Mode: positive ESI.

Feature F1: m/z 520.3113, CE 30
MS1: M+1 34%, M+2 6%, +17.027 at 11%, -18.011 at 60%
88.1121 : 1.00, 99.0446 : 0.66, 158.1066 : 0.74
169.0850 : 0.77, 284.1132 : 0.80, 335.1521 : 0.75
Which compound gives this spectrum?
No confident match or formula. Retention 28.6 min.

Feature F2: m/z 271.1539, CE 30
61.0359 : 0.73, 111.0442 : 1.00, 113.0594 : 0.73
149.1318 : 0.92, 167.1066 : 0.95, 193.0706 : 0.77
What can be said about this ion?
Ion formula C14H23O5+; adduct and structure open. Another ion of the same compound would help confirm this. Estimated probability 0.91. Retention 29.0 min.
Peak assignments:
  m/z 167.1066 C10H15O2+ (C4H8O3 lost)
  m/z 149.1318 C11H17+ (C3H6O5 lost)
  m/z 113.0594 C6H9O2+ (C8H14O3 lost)
  m/z 111.0442 C6H7O2+ (C8H16O3 lost)

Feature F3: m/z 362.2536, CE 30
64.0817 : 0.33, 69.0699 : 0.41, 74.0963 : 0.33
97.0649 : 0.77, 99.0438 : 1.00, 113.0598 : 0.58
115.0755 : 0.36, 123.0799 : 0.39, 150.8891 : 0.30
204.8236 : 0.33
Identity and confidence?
Ion formula C18H36NO6+; adduct and structure open. Estimated probability 0.92. Retention 28.8 min.
Peak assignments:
  m/z 123.0799 C8H11O+
  m/z 115.0755 C6H11O2+
  m/z 113.0598 C6H9O2+
  m/z 99.0438 C5H7O2+
  m/z 97.0649 C6H9O+
  m/z 74.0963 C4H12N+
  m/z 69.0699 C5H9+

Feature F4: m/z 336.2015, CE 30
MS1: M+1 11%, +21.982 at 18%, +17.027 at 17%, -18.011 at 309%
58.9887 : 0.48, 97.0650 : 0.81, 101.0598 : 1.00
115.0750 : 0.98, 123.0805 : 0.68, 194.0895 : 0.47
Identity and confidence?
Ion formula C15H30NO7+; adduct and structure open. Estimated probability 0.92. Retention 29.0 min.
Peak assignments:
  m/z 123.0805 C8H11O+
  m/z 115.0750 C6H11O2+
  m/z 101.0598 C5H9O2+
  m/z 97.0650 C6H9O+

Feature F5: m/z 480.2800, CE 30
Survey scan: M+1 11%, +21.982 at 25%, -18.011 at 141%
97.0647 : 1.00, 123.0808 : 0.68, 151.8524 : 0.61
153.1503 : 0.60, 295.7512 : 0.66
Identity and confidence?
No confident match or formula. Retention 29.5 min.

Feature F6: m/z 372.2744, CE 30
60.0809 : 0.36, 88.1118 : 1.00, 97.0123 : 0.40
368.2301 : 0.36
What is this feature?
Ion formula C20H38NO5+; adduct and structure open. Estimated probability 1.00. Retention 28.6 min.
Peak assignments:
  m/z 97.0123 CH5O5+
  m/z 88.1118 C5H14N+
  m/z 60.0809 C3H10N+

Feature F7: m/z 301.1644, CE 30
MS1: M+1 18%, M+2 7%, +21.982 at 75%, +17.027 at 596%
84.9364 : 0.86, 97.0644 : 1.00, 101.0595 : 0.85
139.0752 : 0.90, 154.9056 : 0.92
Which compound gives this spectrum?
Ion formula C15H25O6+; adduct and structure open. Another ion of the same compound would help confirm this. Estimated probability 0.92. Retention 30.0 min.
Peak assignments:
  m/z 139.0752 C8H11O2+ (C7H14O4 lost)
  m/z 101.0595 C5H9O2+
  m/z 97.0644 C6H9O+

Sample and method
Organism or sample type: Caenorhabditis elegans
Acquired on: Thermo Orbitrap ID-X Tribrid
Time: day 1 adult
Genotype: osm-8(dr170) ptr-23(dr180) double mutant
Medium: NGM plates with OP50, 51 mM NaCl
Method: positive mode lipidomics, C18
Material: whole worms (day 1 adults)
Run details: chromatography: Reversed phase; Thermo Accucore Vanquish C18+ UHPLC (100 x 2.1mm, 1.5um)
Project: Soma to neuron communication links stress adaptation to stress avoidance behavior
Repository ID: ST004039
